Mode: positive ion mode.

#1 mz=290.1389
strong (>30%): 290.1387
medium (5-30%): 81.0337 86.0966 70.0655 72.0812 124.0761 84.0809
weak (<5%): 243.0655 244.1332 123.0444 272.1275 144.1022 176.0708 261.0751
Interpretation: The ion is C16H20NO4+. tR 1.4 min.
Peak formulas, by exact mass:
  290.1387 C16H20NO4+ (precursor)
  244.1332 C15H18NO2+
  176.0708 C10H10NO2+
  144.1022 C7H14NO2+
  124.0761 C7H10NO+
  123.0444 C7H7O2+
  86.0966 C5H12N+
  84.0809 C5H10N+
  81.0337 C5H5O+
  72.0812 C4H10N+
  70.0655 C4H8N+

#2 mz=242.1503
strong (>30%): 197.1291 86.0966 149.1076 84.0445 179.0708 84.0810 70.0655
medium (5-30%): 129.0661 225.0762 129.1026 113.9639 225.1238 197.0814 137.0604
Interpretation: Best ion formula, uncertain: C11H20N3O3+. tR 1.4 min.
Ranked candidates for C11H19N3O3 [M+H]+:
  CC(C)CC1NC(=O)C(CCC(N)=O)NC1=O 13%
  CC(C)CC(NC(=O)C1CCC(=O)N1)C(N)=O 4%
  other 83%
Peak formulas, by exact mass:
  225.1238 C11H17N2O3+
  197.1291 C10H17N2O2+
  149.1076 C9H13N2+
  137.0604 C8H9O2+
  129.1026 C6H13N2O+
  129.0661 C5H9N2O2+
  86.0966 C5H12N+
  84.0810 C5H10N+
  84.0445 C4H6NO+
  70.0655 C4H8N+

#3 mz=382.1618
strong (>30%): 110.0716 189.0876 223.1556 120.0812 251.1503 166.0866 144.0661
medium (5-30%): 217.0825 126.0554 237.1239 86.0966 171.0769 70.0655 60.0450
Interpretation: C17H24N3O7+; most likely C17H23N3O7 as [M+H]+. No structure assigned. tR 1.6 min.
Ranked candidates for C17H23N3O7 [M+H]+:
  Asp-Thr-Phe, CC(O)C(NC(=O)C(N)CC(=O)O)C(=O)NC(Cc1ccccc1)C(=O)O 9%
  Ser-Glu-Phe, NC(CO)C(=O)NC(CCC(=O)O)C(=O)NC(Cc1ccccc1)C(=O)O 7%
  Glu-Ser-Phe, NC(CCC(=O)O)C(=O)NC(CO)C(=O)NC(Cc1ccccc1)C(=O)O 4%
  other 80%
Peak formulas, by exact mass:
  237.1239 C12H17N2O3+
  217.0825 C8H13N2O5+
  189.0876 C7H13N2O4+
  171.0769 C7H11N2O3+
  166.0866 C9H12NO2+
  144.0661 C6H10NO3+
  126.0554 C6H8NO2+
  120.0812 C8H10N+
  110.0716 C5H8N3+
  86.0966 C5H12N+
  70.0655 C4H8N+
  60.0450 C2H6NO+

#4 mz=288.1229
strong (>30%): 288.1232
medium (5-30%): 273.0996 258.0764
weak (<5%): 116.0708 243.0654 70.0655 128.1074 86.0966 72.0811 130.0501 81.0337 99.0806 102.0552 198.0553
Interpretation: Best ion formula, uncertain: C16H18NO4+. tR 1.6 min.
Peak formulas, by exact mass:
  288.1232 C16H18NO4+ (precursor)
  273.0996 C15H15NO4+•
  258.0764 C14H12NO4+
  243.0654 C14H11O4+
  198.0553 C12H8NO2+
  130.0501 C5H8NO3+
  116.0708 C5H10NO2+
  102.0552 C4H8NO2+
  99.0806 C6H11O+
  86.0966 C5H12N+
  81.0337 C5H5O+
  72.0811 C4H10N+
  70.0655 C4H8N+

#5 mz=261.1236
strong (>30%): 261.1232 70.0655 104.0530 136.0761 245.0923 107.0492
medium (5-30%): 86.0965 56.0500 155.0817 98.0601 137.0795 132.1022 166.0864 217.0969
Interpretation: cyclo(tyrosyl-prolyl), O=C1NC(Cc2ccc(O)cc2)C(=O)N2CCCC12 or a close isomer (C14H16N2O3, [M+H]+). tR 1.6 min.
Ranked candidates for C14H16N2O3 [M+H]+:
  cyclo(tyrosyl-prolyl), O=C1NC(Cc2ccc(O)cc2)C(=O)N2CCCC12 94%
  other 6%
Peak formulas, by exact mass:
  261.1232 C14H17N2O3+ (precursor)
  245.0923 C13H13N2O3+
  217.0969 C12H13N2O2+
  166.0864 C9H12NO2+
  155.0817 C7H11N2O2+
  136.0761 C8H10NO+
  107.0492 C7H7O+
  98.0601 C5H8NO+
  86.0965 C5H12N+
  70.0655 C4H8N+
  56.0500 C3H6N+

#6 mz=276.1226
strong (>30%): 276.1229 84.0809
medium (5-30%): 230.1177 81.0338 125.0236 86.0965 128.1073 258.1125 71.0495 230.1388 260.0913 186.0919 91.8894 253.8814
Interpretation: Best ion formula, uncertain: C15H18NO4+. tR 1.7 min.
Peak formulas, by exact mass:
  276.1229 C15H18NO4+ (precursor)
  260.0913 C14H14NO4+
  258.1125 C15H16NO3+
  230.1177 C14H16NO2+
  186.0919 C12H12NO+
  128.1073 C7H14NO+
  125.0236 C6H5O3+
  86.0965 C5H12N+
  84.0809 C5H10N+
  81.0338 C5H5O+
  71.0495 C4H7O+

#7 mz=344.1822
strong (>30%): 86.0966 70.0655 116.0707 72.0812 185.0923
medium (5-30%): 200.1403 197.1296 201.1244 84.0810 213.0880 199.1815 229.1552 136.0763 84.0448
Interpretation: C15H26N3O6+; most likely C15H25N3O6 as [M+H]+. No structure assigned. tR 1.7 min.
Peak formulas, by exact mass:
  229.1552 C11H21N2O3+
  213.0880 C9H13N2O4+
  201.1244 C9H17N2O3+
  200.1403 C9H18N3O2+
  199.1815 C11H23N2O+
  197.1296 C10H17N2O2+
  185.0923 C8H13N2O3+
  136.0763 C8H10NO+
  116.0707 C5H10NO2+
  86.0966 C5H12N+
  84.0810 C5H10N+
  84.0448 C4H6NO+
  72.0812 C4H10N+
  70.0655 C4H8N+

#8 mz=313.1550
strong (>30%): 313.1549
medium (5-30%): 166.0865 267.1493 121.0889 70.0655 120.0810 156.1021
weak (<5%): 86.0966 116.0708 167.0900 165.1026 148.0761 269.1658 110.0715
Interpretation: C18H21N2O3+; most likely C18H20N2O3 as [M+H]+. No structure assigned. Class: Carboxylic acids and derivatives. tR 1.8 min.
Ranked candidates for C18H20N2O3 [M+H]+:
  Phe-Phe, NC(Cc1ccccc1)C(=O)NC(Cc1ccccc1)C(=O)O 14%
  other 86%
Peak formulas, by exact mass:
  313.1549 C18H21N2O3+ (precursor)
  269.1658 C17H21N2O+
  267.1493 C17H19N2O+
  166.0865 C9H12NO2+
  165.1026 C9H13N2O+
  156.1021 C8H14NO2+
  148.0761 C9H10NO+
  121.0889 C8H11N+•
  120.0810 C8H10N+
  116.0708 C5H10NO2+
  86.0966 C5H12N+
  70.0655 C4H8N+

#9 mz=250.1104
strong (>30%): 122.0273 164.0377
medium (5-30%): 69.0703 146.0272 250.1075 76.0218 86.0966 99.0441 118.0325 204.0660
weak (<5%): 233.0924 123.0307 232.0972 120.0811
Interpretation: C10H20NO4S+; most likely C10H19NO4S as [M+H]+. No structure assigned. tR 1.8 min.
Ranked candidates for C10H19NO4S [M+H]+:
  N-acetylfelinine*, CC(=O)NC(CSC(C)(C)CCO)C(=O)O 17%
  CC(=O)NC(CSCCC(C)(C)O)C(=O)O 4%
  other 79%
Peak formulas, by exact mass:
  164.0377 C5H10NO3S+
  146.0272 C5H8NO2S+
  122.0273 C3H8NO2S+
  118.0325 C4H8NOS+
  99.0441 C5H7O2+
  86.0966 C5H12N+
  76.0218 C2H6NS+
  69.0703 C5H9+

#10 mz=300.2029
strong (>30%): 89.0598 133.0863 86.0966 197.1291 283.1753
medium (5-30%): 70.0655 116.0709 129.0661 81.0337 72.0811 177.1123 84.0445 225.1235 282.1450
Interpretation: The ion is C12H30NO7+. tR 1.9 min.
Peak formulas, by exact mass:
  283.1753 C12H27O7+
  133.0863 C6H13O3+
  89.0598 C4H9O2+
  81.0337 C5H5O+

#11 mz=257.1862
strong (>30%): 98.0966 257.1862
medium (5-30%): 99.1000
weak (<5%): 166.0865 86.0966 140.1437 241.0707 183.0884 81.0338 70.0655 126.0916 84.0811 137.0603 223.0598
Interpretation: C13H25N2O3+; most likely C13H24N2O3 as [M+H]+. No structure assigned. Class: Carboxylic acids and derivatives. tR 1.9 min.
Peak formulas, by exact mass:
  257.1862 C13H25N2O3+ (precursor)
  98.0966 C6H12N+

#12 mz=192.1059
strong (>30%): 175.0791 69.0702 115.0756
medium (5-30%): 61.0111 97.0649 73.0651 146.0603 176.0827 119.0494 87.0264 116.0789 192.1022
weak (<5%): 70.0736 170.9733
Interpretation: The ion is C8H18NO2S+. tR 1.9 min.
Peak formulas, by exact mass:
  175.0791 C8H15O2S+
  115.0756 C6H11O2+
  97.0649 C6H9O+
  87.0264 C4H7S+
  73.0651 C4H9O+
  69.0702 C5H9+
  61.0111 C2H5S+

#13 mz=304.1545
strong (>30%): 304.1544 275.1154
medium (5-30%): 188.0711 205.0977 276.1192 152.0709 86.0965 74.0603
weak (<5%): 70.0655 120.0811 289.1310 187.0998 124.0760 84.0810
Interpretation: Best ion formula, uncertain: C17H22NO4+. Another ion of the same compound would help confirm this. tR 2.0 min.
Peak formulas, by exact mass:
  304.1544 C17H22NO4+ (precursor)
  275.1154 C15H17NO4+•
  188.0711 C11H10NO2+
  152.0709 C8H10NO2+
  124.0760 C7H10NO+
  120.0811 C8H10N+
  86.0965 C5H12N+
  84.0810 C5H10N+
  74.0603 C3H8NO+
  70.0655 C4H8N+

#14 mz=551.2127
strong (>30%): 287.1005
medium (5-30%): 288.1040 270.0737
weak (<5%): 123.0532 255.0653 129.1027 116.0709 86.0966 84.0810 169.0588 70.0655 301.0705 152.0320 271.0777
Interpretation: The ion is C26H32N4NaO8+. Class: Carboxylic acids and derivatives. tR 2.0 min.
Peak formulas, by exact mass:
  287.1005 C13H16N2NaO4+
  123.0532 C4H8N2NaO+

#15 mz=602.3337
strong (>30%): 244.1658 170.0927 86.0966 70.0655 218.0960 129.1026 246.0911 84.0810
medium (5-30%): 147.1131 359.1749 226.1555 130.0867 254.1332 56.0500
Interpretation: C26H48N7O7S+; most likely C26H47N7O7S as [M+H]+. No structure assigned. tR 2.0 min.
Peak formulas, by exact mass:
  359.1749 C15H27N4O4S+
  254.1332 C12H20N3OS+
  244.1658 C11H22N3O3+
  226.1555 C11H20N3O2+
  170.0927 C7H12N3O2+
  147.1131 C6H15N2O2+
  130.0867 C6H12NO2+
  129.1026 C6H13N2O+
  86.0966 C5H12N+
  84.0810 C5H10N+
  70.0655 C4H8N+
  56.0500 C3H6N+

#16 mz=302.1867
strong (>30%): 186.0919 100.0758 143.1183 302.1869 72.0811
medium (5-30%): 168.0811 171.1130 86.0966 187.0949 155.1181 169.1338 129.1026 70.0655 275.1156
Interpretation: The ion is C17H24N3O2+. tR 2.1 min.
Peak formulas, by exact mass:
  302.1869 C17H24N3O2+ (precursor)
  186.0919 C12H12NO+
  171.1130 C8H15N2O2+
  169.1338 C9H17N2O+
  168.0811 C12H10N+
  155.1181 C8H15N2O+
  143.1183 C7H15N2O+
  129.1026 C6H13N2O+
  100.0758 C5H10NO+
  86.0966 C5H12N+
  72.0811 C4H10N+
  70.0655 C4H8N+

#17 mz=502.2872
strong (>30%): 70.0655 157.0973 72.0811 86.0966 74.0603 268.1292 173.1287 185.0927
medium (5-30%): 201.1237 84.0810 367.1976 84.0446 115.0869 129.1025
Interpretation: C22H40N5O8+; most likely C22H39N5O8 as [M+H]+. No structure assigned. tR 2.1 min.
Peak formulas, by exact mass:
  367.1976 C17H27N4O5+
  268.1292 C12H18N3O4+
  201.1237 C9H17N2O3+
  185.0927 C8H13N2O3+
  173.1287 C8H17N2O2+
  157.0973 C7H13N2O2+
  129.1025 C6H13N2O+
  115.0869 C5H11N2O+
  86.0966 C5H12N+
  84.0810 C5H10N+
  84.0446 C4H6NO+
  74.0603 C3H8NO+
  72.0811 C4H10N+
  70.0655 C4H8N+

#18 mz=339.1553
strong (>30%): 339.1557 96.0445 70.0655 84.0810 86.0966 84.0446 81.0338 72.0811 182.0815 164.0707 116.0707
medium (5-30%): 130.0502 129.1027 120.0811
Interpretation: Best ion formula, uncertain: C16H23N2O6+. tR 2.2 min.
Peak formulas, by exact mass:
  339.1557 C16H23N2O6+ (precursor)
  182.0815 C9H12NO3+
  164.0707 C9H10NO2+
  130.0502 C5H8NO3+
  129.1027 C6H13N2O+
  120.0811 C8H10N+
  116.0707 C5H10NO2+
  96.0445 C5H6NO+
  86.0966 C5H12N+
  84.0810 C5H10N+
  84.0446 C4H6NO+
  81.0338 C5H5O+
  72.0811 C4H10N+
  70.0655 C4H8N+

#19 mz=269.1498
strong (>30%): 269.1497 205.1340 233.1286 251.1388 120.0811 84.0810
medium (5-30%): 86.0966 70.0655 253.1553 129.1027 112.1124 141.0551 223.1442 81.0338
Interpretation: The ion is C13H21N2O4+. tR 2.2 min.
Ranked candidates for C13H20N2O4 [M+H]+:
  NCCCCNC(Cc1ccc(O)c(O)c1)C(=O)O (in silico) 6%
  NCCCCC(NC(=O)CCc1ccco1)C(=O)O (in silico) 6%
  other 88%
Peak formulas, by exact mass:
  269.1497 C13H21N2O4+ (precursor)
  251.1388 C13H19N2O3+
  233.1286 C13H17N2O2+
  223.1442 C12H19N2O2+
  205.1340 C12H17N2O+
  141.0551 C7H9O3+
  129.1027 C6H13N2O+
  120.0811 C8H10N+
  112.1124 C7H14N+
  86.0966 C5H12N+
  84.0810 C5H10N+
  81.0338 C5H5O+
  70.0655 C4H8N+

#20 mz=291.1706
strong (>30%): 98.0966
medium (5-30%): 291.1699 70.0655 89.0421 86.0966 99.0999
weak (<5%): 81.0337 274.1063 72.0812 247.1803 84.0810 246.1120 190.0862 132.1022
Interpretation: C16H23N2O3+; most likely C16H22N2O3 as [M+H]+. No structure assigned. tR 2.3 min.
Ranked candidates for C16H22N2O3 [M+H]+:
  CN1CCCCC1C(=O)NC(Cc1ccccc1)C(=O)O 5%
  2-(azepane-2-carbonylamino)-3-phenylpropanoic acid, O=C(O)C(Cc1ccccc1)NC(=O)C1CCCCCN1 5%
  other 90%
Peak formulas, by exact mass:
  291.1699 C16H23N2O3+ (precursor)
  98.0966 C6H12N+
  86.0966 C5H12N+
  81.0337 C5H5O+
  70.0655 C4H8N+

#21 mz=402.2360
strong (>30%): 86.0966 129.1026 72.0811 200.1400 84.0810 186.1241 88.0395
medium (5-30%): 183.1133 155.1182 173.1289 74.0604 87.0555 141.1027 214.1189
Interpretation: C17H32N5O6+; most likely C17H31N5O6 as [M+H]+. No structure assigned. tR 2.3 min.
Peak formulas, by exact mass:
  214.1189 C9H16N3O3+
  200.1400 C9H18N3O2+
  186.1241 C8H16N3O2+
  183.1133 C9H15N2O2+
  173.1289 C8H17N2O2+
  155.1182 C8H15N2O+
  141.1027 C7H13N2O+
  129.1026 C6H13N2O+
  88.0395 C3H6NO2+
  87.0555 C3H7N2O+
  86.0966 C5H12N+
  84.0810 C5H10N+
  74.0604 C3H8NO+
  72.0811 C4H10N+

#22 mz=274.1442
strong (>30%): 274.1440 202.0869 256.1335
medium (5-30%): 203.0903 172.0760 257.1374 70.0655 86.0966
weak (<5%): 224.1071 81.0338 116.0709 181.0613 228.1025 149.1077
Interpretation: C16H20NO3+; most likely C16H19NO3 as [M+H]+. No structure assigned. tR 2.4 min.
Ranked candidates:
  Edulinine, COc1c(CC(O)C(C)(C)O)c(=O)n(C)c2ccccc12 as [M+H-H2O]+ 8%
  Orijanone, COc1c(CC(=O)C(C)C)c(=O)n(C)c2ccccc12 as [M+H]+ 7%
  COc1c2c(nc3c(C)cccc13)OC(C(C)(C)O)C2 as [M+H]+ (in silico) 4%
  COc1c(CC2OC2(C)C)c(=O)n(C)c2ccccc12 as [M+H]+ 4%
  other 77%
Peak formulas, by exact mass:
  274.1440 C16H20NO3+ (precursor)
  256.1335 C16H18NO2+
  228.1025 C14H14NO2+
  224.1071 C15H14NO+
  202.0869 C12H12NO2+
  172.0760 C11H10NO+
  116.0709 C5H10NO2+
  86.0966 C5H12N+
  81.0338 C5H5O+
  70.0655 C4H8N+

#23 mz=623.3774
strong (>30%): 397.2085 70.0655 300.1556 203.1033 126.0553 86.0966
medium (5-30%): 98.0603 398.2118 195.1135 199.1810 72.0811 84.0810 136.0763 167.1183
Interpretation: C30H51N6O8+; most likely C30H50N6O8 as [M+H]+. No structure assigned. tR 2.4 min.
Peak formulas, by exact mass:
  397.2085 C18H29N4O6+
  300.1556 C13H22N3O5+
  203.1033 C8H15N2O4+
  199.1810 C11H23N2O+
  195.1135 C10H15N2O2+
  167.1183 C9H15N2O+
  136.0763 C8H10NO+
  126.0553 C6H8NO2+
  98.0603 C5H8NO+
  86.0966 C5H12N+
  84.0810 C5H10N+
  72.0811 C4H10N+
  70.0655 C4H8N+

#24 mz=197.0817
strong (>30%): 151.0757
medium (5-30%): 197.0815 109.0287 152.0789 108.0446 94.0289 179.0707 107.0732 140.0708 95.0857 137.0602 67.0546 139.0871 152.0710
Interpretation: The ion is C10H13O4+. tR 2.4 min.
Peak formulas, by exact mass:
  197.0815 C10H13O4+ (precursor)
  179.0707 C10H11O3+
  151.0757 C9H11O2+
  137.0602 C8H9O2+
  109.0287 C6H5O2+
  95.0857 C7H11+
  67.0546 C5H7+

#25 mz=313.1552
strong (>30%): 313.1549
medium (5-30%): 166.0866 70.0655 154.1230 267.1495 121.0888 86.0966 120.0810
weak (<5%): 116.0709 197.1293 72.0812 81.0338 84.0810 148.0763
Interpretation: C18H21N2O3+; most likely C18H20N2O3 as [M+H]+. No structure assigned. tR 2.5 min.
Ranked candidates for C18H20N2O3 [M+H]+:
  Phe-Phe, NC(Cc1ccccc1)C(=O)NC(Cc1ccccc1)C(=O)O 15%
  other 85%
Peak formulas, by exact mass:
  313.1549 C18H21N2O3+ (precursor)
  267.1495 C17H19N2O+
  197.1293 C10H17N2O2+
  166.0866 C9H12NO2+
  154.1230 C9H16NO+
  148.0763 C9H10NO+
  121.0888 C8H11N+•
  120.0810 C8H10N+
  116.0709 C5H10NO2+
  86.0966 C5H12N+
  84.0810 C5H10N+
  81.0338 C5H5O+
  72.0812 C4H10N+
  70.0655 C4H8N+

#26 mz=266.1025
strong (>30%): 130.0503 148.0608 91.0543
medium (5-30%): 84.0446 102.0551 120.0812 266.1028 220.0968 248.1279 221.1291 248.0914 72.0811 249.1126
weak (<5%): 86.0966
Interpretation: C13H15NO5, [M+H]+: N-Phenylacetylglutamic acid or an isomer (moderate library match). O=C(O)CCC(NC(=O)Cc1ccccc1)C(=O)O. tR 2.5 min.
Peak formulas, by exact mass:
  266.1028 C13H16NO5+ (precursor)
  220.0968 C12H14NO3+
  148.0608 C5H10NO4+
  130.0503 C5H8NO3+
  102.0551 C4H8NO2+
  91.0543 C7H7+
  84.0446 C4H6NO+

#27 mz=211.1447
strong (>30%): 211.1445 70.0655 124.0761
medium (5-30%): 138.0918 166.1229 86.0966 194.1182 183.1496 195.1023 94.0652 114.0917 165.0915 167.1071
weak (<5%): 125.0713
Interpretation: The ion is C11H19N2O2+. tR 2.5 min.
Peak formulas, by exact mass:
  211.1445 C11H19N2O2+ (precursor)
  194.1182 C11H16NO2+
  183.1496 C10H19N2O+
  167.1071 C10H15O2+
  166.1229 C10H16NO+
  165.0915 C10H13O2+
  138.0918 C8H12NO+
  125.0713 C6H9N2O+
  124.0761 C7H10NO+
  114.0917 C6H12NO+
  94.0652 C6H8N+
  86.0966 C5H12N+
  70.0655 C4H8N+

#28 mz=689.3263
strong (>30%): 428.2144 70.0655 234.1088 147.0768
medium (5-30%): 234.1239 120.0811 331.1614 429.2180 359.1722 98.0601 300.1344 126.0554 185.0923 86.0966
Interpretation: C31H45N8O10+; most likely C31H44N8O10 as [M+H]+. No structure assigned. tR 2.5 min.
Peak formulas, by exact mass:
  428.2144 C18H30N5O7+
  300.1344 C16H18N3O3+
  234.1239 C12H16N3O2+
  234.1088 C8H16N3O5+
  185.0923 C8H13N2O3+
  147.0768 C5H11N2O3+
  126.0554 C6H8NO2+
  120.0811 C8H10N+
  98.0601 C5H8NO+
  86.0966 C5H12N+
  70.0655 C4H8N+

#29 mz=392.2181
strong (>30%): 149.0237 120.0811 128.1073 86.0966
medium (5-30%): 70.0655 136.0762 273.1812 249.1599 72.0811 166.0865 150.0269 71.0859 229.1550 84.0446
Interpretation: C20H30N3O5+; most likely C20H29N3O5 as [M+H]+. No structure assigned. tR 2.5 min.
Peak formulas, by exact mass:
  273.1812 C13H25N2O4+
  249.1599 C14H21N2O2+
  229.1550 C11H21N2O3+
  166.0865 C9H12NO2+
  149.0237 C8H5O3+
  136.0762 C8H10NO+
  128.1073 C7H14NO+
  120.0811 C8H10N+
  86.0966 C5H12N+
  84.0446 C4H6NO+
  72.0811 C4H10N+
  71.0859 C5H11+
  70.0655 C4H8N+

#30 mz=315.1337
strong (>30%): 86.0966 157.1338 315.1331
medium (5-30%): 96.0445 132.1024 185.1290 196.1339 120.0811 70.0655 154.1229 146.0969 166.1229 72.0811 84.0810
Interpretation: The ion is C17H19N2O4+. tR 2.5 min.
Peak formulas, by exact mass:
  315.1331 C17H19N2O4+ (precursor)
  146.0969 C10H12N+
  120.0811 C8H10N+
  96.0445 C5H6NO+
  86.0966 C5H12N+
  84.0810 C5H10N+
  72.0811 C4H10N+
  70.0655 C4H8N+

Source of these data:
Organism: Homo sapiens
Mass spectrometer: Q Exactive
Study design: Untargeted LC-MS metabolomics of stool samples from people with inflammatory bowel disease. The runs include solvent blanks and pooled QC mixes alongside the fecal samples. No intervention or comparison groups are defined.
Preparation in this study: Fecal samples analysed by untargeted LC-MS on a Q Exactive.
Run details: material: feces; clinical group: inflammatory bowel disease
Title: IBD Stool Samples Metabolomics
